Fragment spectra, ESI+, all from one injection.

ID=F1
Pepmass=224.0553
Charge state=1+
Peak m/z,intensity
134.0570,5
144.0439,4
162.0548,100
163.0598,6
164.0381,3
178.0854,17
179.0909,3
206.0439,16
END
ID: Ion C10H10NO5+, likely [M+H]+ of C10H9NO5; structure open. Confidence 0.90. Eluted at 0.7 min.
Possible structures for C10H9NO5 [M+H]+ (probability): 2,3-dihydro-3,5-dihydroxy-2-oxo-3-indoleacetic acid, O=C(O)CC1(O)C(=O)Nc2ccc(O)cc21, p=40% | CC1(OC(=O)O)CC2=CC(=O)C(=O)C=C2N1, p=5% | 4,6-dihydroxy-2-oxo-1,3-dihydroquinoline-4-carboxylic acid, O=C1CC(O)(C(=O)O)c2cc(O)ccc2N1, p=4% | none of these, p=51%

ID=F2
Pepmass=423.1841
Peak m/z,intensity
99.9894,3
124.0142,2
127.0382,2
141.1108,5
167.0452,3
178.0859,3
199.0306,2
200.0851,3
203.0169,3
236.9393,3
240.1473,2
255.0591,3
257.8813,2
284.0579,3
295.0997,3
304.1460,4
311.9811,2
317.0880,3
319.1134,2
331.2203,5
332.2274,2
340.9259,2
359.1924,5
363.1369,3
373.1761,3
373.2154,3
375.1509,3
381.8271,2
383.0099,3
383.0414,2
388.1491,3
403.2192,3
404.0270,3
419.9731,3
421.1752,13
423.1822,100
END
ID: Unassigned. Eluted at 2.0 min.

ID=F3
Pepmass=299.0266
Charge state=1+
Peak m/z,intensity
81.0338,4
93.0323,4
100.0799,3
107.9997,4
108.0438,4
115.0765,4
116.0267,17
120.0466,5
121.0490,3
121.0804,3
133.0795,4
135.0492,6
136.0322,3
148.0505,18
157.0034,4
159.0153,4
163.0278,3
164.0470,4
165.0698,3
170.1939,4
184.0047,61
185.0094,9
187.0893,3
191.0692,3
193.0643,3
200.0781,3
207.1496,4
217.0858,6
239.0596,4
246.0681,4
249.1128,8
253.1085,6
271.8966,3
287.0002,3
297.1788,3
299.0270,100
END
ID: Fragments: 148.0505 C7H6N3O+, 116.0267 C3H6N3S+, 108.0438 C6H6NO+. Ion C10H11N4O3S2+, likely [M+H]+ of C10H10N4O3S2; structure open. Confidence 0.91. Eluted at 2.7 min.
Possible structures for C10H10N4O3S2 [M+H]+ (probability): Cc1nnc(NS(=O)(=O)c2ccc(NC=O)cc2)s1 (in silico), p=8% | 4-[(5-methyl-1,3,4-thiadiazol-2-yl)sulfamoyl]benzamide, Cc1nnc(NS(=O)(=O)c2ccc(C(N)=O)cc2)s1, p=4% | none of these, p=88%

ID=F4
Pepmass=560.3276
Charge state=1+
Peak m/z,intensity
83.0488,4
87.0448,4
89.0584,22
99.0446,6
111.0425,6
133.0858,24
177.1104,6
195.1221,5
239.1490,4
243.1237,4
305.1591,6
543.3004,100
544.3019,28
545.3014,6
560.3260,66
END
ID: Ion C24H50NO13+, likely [M+NH4]+ of C24H46O13; structure open. Confidence 0.95. Eluted at 2.8 min.

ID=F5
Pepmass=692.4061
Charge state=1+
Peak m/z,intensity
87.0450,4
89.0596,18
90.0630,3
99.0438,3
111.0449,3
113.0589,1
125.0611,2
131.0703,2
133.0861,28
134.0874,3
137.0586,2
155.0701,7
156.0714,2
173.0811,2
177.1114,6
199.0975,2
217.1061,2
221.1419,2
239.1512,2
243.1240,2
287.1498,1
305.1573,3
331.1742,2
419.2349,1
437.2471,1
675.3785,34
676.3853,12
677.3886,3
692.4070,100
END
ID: Ion C30H62NO16+, likely [M+NH4]+ of C30H58O16; structure open. Confidence 0.91. Eluted at 3.0 min.
Possible structures for C30H58O16 [M+NH4]+ (probability): OCCOCCOCCOCCOCCOCCOC1COC2C(OCCOCCOCCOCCOCCOCCO)COC12 (in silico), p=8% | O=C(O)CCCCC(=O)OCCOCCOCCOCCOCCOCCOCCOCCOCCOCCOCCOCCO, p=4% | O=C(CCCCC(=O)OCCOCCOCCOCCOCCOCCO)OCCOCCOCCOCCOCCOCCO (in silico), p=3% | none of these, p=85%

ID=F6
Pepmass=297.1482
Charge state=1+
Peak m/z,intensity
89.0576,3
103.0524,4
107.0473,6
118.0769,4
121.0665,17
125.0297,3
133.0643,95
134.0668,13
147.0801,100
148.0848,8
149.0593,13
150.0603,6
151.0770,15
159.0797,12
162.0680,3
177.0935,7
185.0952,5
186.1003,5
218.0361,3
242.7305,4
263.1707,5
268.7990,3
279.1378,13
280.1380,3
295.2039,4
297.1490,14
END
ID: Fragments: 147.0801 C10H11O+, 133.0643 C9H9O+. The ion is C19H21O3+. Confidence 1.00. Eluted at 3.9 min.

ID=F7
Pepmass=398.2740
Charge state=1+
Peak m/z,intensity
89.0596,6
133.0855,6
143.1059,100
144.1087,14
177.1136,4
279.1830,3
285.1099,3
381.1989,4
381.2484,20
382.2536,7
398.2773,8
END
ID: Ion C18H40NO8+, likely [M+NH4]+ of C18H36O8; structure open. Confidence 0.95. Eluted at 4.2 min.
Possible structures for C18H36O8 [M+NH4]+ (probability): CCCCCC(=O)OCCOCCOCCOCCOCCOCCO, p=16% | none of these, p=84%

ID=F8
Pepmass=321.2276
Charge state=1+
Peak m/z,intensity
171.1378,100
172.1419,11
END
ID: Ion C16H33O6+, likely [M+H]+ of C16H32O6; structure open. Confidence 1.00. Eluted at 4.8 min.
Possible structures for C16H32O6 [M+H]+ (probability): 2-[2-[2-(2-hydroxyethoxy)ethoxy]ethoxy]ethyl octanoate, CCCCCCCC(=O)OCCOCCOCCOCCO, p=46% | none of these, p=54%

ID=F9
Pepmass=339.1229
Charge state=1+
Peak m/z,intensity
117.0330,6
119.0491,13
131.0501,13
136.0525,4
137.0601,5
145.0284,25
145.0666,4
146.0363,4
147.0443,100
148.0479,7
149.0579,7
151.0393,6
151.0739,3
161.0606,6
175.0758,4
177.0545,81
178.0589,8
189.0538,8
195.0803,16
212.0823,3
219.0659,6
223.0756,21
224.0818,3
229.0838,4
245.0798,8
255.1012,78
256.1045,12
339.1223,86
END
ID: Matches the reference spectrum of Demethoxycurcumin. Formula C20H18O5, ion [M+H]+, structure COc1cc(C=CC(=O)CC(=O)C=Cc2ccc(O)cc2)ccc1O. Eluted at 5.0 min.

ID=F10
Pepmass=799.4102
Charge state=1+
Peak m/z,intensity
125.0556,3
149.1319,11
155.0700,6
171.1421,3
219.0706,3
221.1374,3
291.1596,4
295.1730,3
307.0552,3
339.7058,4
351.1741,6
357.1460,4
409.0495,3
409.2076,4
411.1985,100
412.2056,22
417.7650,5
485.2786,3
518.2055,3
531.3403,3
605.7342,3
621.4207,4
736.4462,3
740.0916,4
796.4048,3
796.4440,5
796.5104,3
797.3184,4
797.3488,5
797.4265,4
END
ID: Ion C38H64NaO16+, likely [2M+Na]+ of C19H32O8; structure open. Another ion of the same compound would help confirm this. Confidence 0.91. Eluted at 5.2 min.

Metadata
Organism: Homo sapiens
Mass spectrometer: maXis impact HD
Study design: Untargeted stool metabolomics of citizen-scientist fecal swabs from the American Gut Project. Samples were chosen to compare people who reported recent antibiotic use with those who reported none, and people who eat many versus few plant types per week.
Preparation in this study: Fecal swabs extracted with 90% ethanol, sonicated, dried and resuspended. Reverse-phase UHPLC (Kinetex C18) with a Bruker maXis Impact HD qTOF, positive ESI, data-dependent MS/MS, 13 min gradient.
Extract: 90% ethanol-water
Method: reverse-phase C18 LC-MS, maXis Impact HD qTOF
Material: stool (fecal swab)
Title: American Gut Phase 1 - Metabolomics
Keywords: human, stool, fecal, metabolome
Repository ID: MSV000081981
